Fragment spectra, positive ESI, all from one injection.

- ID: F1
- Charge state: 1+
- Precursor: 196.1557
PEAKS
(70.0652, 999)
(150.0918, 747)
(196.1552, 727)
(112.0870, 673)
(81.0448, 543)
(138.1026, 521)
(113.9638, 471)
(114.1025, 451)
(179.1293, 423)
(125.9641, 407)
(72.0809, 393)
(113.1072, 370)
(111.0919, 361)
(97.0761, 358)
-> Composition C9H18N5+; not identified further. Estimated probability 0.91. RT 4.1 min.
Assigned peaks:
  196.1552: precursor
  179.1293: C9H15N4+ (loss of NH3)
  138.1026: C7H12N3+ (loss of C2H6N2)
  114.1025: C5H12N3+ (loss of C4H6N2)
  113.1072: C6H13N2+ (loss of C3H5N3)
  112.0870: C5H10N3+ (loss of C4H8N2)
  111.0919: C6H11N2+ (loss of C3H7N3)
  97.0761: C5H9N2+ (loss of C4H9N3)
  81.0448: C4H5N2+
  72.0809: C4H10N+
  70.0652: C4H8N+

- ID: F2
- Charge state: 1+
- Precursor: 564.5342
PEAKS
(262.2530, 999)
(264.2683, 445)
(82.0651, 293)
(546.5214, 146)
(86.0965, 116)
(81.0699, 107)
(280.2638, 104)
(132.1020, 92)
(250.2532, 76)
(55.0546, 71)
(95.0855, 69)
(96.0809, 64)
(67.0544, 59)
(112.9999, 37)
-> Level 3: Cer 36:2;O2 | C36H69NO3 | [M+H]+. Only the total of carbons and double bonds is known. RT 4.1 min.
Assigned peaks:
  280.2638: C18H34NO+
  264.2683: C18H34N+
  262.2530: C18H32N+
  250.2532: C17H32N+
  132.1020: C6H14NO2+
  96.0809: C6H10N+
  95.0855: C7H11+
  82.0651: C5H8N+
  81.0699: C6H9+
  67.0544: C5H7+
  55.0546: C4H7+

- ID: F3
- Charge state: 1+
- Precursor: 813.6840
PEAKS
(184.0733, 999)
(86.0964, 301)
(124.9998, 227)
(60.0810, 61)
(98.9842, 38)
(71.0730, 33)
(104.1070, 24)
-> Level 3: SM 42:2;O2 | C47H93N2O6P | [M+H]+. RT 4.1 min.
Assigned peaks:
  184.0733: C5H15NO4P+
  124.9998: C2H6O4P+
  86.0964: C5H12N+
  60.0810: C3H10N+

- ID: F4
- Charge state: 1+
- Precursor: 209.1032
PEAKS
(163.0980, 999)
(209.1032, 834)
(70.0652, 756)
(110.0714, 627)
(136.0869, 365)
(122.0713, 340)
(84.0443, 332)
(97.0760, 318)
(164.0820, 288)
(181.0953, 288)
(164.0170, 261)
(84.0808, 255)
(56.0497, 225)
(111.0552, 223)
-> Composition C9H13N4O2+; not identified further. Estimated probability 0.99. RT 4.1 min.
Possible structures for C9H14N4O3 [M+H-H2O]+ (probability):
  Carnosine, NCCC(=O)NC(Cc1cnc[nH]1)C(=O)O 0.22
  not listed 0.78
Assigned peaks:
  209.1032: precursor
  164.0820: C8H10N3O+ (loss of CH3NO)
  163.0980: C8H11N4+ (loss of CH2O2)
  136.0869: C7H10N3+ (loss of C2H3NO2)
  122.0713: C6H8N3+ (loss of C3H5NO2)
  111.0552: C5H7N2O+ (loss of C4H6N2O)
  110.0714: C5H8N3+ (loss of C4H5NO2)
  97.0760: C5H9N2+
  84.0808: C5H10N+
  84.0443: C4H6NO+
  70.0652: C4H8N+
  56.0497: C3H6N+

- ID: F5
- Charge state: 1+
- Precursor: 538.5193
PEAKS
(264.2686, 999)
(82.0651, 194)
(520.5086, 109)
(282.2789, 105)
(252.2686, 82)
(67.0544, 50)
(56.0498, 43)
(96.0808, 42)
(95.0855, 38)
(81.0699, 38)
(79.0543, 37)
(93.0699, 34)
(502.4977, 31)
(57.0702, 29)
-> Lipid: Cer 18:1;O2/16:0 (C34H67NO3, [M+H]+). Double-bond positions are not determined. RT 4.2 min.
Assigned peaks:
  520.5086: C34H66NO2+ (loss of H2O)
  282.2789: C18H36NO+
  264.2686: C18H34N+
  252.2686: C17H34N+
  96.0808: C6H10N+
  82.0651: C5H8N+
  67.0544: C5H7+
  56.0498: C3H6N+

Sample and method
Source: Mus musculus
MS platform: Q Exactive
Treatment: Trypanosoma cruzi infection
Setting: duodenum
Material: small intestine tissue
Health: Chagas disease
Distance from anus: 50 cm
Time: 89 days post infection
Method: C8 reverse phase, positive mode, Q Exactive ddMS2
Project: Mice GIMap Small-Intestine Positive
MassIVE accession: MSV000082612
